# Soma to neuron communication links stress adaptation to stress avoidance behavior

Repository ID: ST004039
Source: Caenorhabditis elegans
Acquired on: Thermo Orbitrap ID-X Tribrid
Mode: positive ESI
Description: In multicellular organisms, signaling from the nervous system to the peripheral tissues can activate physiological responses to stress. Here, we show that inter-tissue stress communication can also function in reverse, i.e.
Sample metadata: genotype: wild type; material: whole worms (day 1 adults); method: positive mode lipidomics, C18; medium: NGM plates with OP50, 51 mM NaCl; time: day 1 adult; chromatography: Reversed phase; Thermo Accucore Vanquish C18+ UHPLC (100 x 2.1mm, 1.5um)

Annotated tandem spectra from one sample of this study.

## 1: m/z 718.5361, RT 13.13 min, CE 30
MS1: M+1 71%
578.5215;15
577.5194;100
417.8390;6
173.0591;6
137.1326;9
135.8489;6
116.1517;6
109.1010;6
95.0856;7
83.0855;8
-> Fragments are those of a phosphatidylethanolamine. Mass fits PE 34:1, C39H76NO8P, as [M+H]+.
Assigned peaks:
- 83.0855 C6H11+
- 95.0856 C7H11+
- 109.1010 C8H13+
- 137.1326 C10H17+
- 173.0591 C11H9O2+
- 577.5194 C37H69O4+

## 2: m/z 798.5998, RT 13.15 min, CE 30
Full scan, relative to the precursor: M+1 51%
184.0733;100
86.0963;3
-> Best ion formula, uncertain: C45H85NO8P+.
Assigned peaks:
- 184.0733 C5H15NO4P+

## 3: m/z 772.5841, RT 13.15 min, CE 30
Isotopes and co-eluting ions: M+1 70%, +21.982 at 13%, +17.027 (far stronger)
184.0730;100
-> Composition C43H83NO8P+; not identified further. Class: Glycerophospholipids. (p = 1.00).
Assigned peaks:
- 184.0730 C5H15NO4P+

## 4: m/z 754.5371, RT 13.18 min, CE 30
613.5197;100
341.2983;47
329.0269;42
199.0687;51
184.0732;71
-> Composition C42H77NO8P+; not identified further. Class: Glycerophospholipids. (p = 0.97).
Assigned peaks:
- 184.0732 C5H15NO4P+
- 613.5197 C40H69O4+

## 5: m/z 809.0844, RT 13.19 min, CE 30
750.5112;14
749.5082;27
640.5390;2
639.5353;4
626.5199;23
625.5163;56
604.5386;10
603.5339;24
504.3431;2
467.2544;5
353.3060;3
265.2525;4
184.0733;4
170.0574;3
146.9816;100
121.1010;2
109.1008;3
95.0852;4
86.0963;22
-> No confident match or formula.

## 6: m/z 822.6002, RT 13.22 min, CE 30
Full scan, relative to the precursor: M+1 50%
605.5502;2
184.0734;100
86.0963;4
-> Composition C47H85NO8P+; not identified further. Class: Glycerophospholipids. (p = 0.99).
Assigned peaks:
- 184.0734 C5H15NO4P+

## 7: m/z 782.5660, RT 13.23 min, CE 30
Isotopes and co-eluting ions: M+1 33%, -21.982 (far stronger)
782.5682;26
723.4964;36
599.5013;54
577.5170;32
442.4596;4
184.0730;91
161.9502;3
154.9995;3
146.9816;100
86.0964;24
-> Composition C42H82NNaO8P+; not identified further. Class: Glycerophospholipids. (p = 0.97).
Assigned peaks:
- 86.0964 C5H12N+
- 146.9816 C2H5NaO4P+
- 782.5682 C42H82NNaO8P+ (precursor)

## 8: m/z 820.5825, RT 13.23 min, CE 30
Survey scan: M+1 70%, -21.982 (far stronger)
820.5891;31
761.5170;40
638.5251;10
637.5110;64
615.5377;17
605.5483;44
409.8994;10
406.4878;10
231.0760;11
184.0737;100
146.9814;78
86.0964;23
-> Composition C45H84NNaO8P+; not identified further. Class: Glycerophospholipids. This ion alone may not settle the call. (p = 0.96).
Assigned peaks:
- 86.0964 C5H12N+
- 146.9814 C2H5NaO4P+
- 231.0760 C8H17NaO4P+
- 615.5377 C43H69NO+•
- 820.5891 C45H84NNaO8P+ (precursor)

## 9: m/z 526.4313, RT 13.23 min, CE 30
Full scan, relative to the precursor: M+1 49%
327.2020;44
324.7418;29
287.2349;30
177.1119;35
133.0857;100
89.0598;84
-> C27H60NO8+; most likely C27H56O8 as [M+NH4]+. No structure assigned. Class: Organooxygen compounds. (p = 0.96).
Possible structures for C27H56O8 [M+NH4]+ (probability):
- CCCCCCCCCCCCCOCCOCCOCCOCCOCCOCCOCCO (0.19)
- CCCCCCCCCCCC(C)OCCOCCOCCOCCOCCOCCOCCO (in silico) (0.10)
- none of these (0.71)

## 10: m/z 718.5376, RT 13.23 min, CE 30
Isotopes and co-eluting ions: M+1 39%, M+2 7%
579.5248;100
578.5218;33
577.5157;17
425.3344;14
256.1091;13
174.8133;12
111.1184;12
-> C39H77NO8P+; most likely C39H76NO8P as [M+H]+. No structure assigned. Class: Glycerophospholipids. (p = 0.91).
Assigned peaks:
- 256.1091 C12H19NO3P+

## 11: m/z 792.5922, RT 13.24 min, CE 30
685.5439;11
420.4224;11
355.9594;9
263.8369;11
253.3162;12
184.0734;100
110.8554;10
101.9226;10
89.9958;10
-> Level 3: PC O-38:6 | C46H82NO7P | [M+H]+.
Assigned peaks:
- 184.0734 C5H15NO4P+

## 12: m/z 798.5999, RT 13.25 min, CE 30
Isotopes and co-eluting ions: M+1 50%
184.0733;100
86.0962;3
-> Best ion formula, uncertain: C45H85NO8P+.
Assigned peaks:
- 184.0733 C5H15NO4P+

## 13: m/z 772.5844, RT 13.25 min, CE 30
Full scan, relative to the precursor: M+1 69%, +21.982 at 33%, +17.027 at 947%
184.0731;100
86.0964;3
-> Composition C43H83NO8P+; not identified further. Class: Glycerophospholipids. (p = 1.00).
Assigned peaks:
- 184.0731 C5H15NO4P+

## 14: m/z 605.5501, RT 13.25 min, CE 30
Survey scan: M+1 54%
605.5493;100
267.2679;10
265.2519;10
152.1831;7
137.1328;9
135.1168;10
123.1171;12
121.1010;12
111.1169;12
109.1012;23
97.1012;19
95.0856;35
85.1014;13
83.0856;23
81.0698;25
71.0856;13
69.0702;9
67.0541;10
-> Composition C39H73O4+; not identified further. Class: Glycerolipids. (p = 1.00).
Assigned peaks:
- 67.0541 C5H7+
- 69.0702 C5H9+
- 71.0856 C5H11+
- 81.0698 C6H9+
- 83.0856 C6H11+
- 85.1014 C6H13+
- 95.0856 C7H11+
- 97.1012 C7H13+
- 109.1012 C8H13+
- 111.1169 C8H15+
- 121.1010 C9H13+
- 123.1171 C9H15+
- 135.1168 C10H15+
- 137.1328 C10H17+
- 265.2519 C18H33O+
- 267.2679 C18H35O+
- 605.5493 C39H73O4+ (precursor)

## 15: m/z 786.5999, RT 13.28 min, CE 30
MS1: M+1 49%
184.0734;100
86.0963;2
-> Composition C44H85NO8P+; not identified further. Class: Glycerophospholipids. (p = 1.00).
Assigned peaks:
- 184.0734 C5H15NO4P+

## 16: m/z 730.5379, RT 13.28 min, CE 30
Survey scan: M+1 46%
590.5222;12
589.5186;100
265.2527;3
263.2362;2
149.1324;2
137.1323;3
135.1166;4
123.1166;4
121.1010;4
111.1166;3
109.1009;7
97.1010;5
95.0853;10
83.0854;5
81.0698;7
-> [M+H]+ of PE 35:2, C40H76NO8P (rule-based lipid annotation).
Assigned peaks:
- 81.0698 C6H9+
- 83.0854 C6H11+
- 95.0853 C7H11+
- 97.1010 C7H13+
- 109.1009 C8H13+
- 121.1010 C9H13+
- 135.1166 C10H15+
- 589.5186 C38H69O4+

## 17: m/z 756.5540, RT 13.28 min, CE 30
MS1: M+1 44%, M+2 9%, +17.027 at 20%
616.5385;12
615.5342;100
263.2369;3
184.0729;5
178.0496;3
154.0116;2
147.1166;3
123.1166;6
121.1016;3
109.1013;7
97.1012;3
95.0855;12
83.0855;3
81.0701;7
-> Composition C42H79NO8P+; not identified further. Class: Glycerophospholipids. (p = 1.00).
Assigned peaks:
- 81.0701 C6H9+
- 95.0855 C7H11+
- 109.1013 C8H13+
- 123.1166 C9H15+
- 184.0729 C5H15NO4P+
- 615.5342 C40H71O4+

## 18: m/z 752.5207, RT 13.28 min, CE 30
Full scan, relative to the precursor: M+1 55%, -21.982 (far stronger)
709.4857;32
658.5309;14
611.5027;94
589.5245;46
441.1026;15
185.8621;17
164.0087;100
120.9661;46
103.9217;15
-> C40H76NNaO8P+; most likely C40H76NO8P as [M+Na]+. No structure assigned. Class: Glycerophospholipids. (p = 0.95).
Assigned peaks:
- 164.0087 C2H8NNaO4P+

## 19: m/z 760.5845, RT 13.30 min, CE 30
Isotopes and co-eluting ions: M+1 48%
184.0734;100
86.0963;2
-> C42H83NO8P+; most likely C42H82NO8P as [M+H]+. No structure assigned. Class: Glycerophospholipids. (p = 0.94).
Assigned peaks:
- 184.0734 C5H15NO4P+

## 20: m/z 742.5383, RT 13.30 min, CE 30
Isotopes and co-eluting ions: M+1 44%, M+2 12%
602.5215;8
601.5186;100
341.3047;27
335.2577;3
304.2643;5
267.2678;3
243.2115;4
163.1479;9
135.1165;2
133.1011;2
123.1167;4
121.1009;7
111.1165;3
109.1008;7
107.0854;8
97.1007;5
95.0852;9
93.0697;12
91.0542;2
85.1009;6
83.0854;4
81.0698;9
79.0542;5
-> phosphatidylethanolamine; PE 36:3; C41H76NO8P; [M+H]+.
Assigned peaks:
- 79.0542 C6H7+
- 81.0698 C6H9+
- 85.1009 C6H13+
- 93.0697 C7H9+
- 95.0852 C7H11+
- 97.1007 C7H13+
- 107.0854 C8H11+
- 109.1008 C8H13+
- 121.1009 C9H13+
- 123.1167 C9H15+
- 163.1479 C12H19+
- 341.3047 C21H41O3+
- 601.5186 C39H69O4+

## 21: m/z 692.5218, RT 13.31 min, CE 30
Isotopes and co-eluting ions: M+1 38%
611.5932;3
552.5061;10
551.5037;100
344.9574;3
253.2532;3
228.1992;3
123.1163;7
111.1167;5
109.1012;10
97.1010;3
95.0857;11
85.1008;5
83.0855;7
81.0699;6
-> PE 32:0, C37H74NO8P, [M+H]+; phosphatidylethanolamine by its class-specific fragments.
Assigned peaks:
- 81.0699 C6H9+
- 83.0855 C6H11+
- 85.1008 C6H13+
- 95.0857 C7H11+
- 109.1012 C8H13+
- 111.1167 C8H15+
- 123.1163 C9H15+
- 551.5037 C35H67O4+

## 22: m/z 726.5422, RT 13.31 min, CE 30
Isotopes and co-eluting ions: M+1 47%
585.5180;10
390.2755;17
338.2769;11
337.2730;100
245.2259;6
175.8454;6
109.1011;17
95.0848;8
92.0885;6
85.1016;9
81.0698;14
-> C41H77NO7P+; most likely C41H76NO7P as [M+H]+. No structure assigned. Class: Glycerophospholipids. (p = 0.94).
Assigned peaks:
- 81.0698 C6H9+
- 85.1016 C6H13+
- 95.0848 C7H11+
- 109.1011 C8H13+
- 245.2259 C18H29+
- 337.2730 C21H37O3+
- 390.2755 C20H41NO4P+
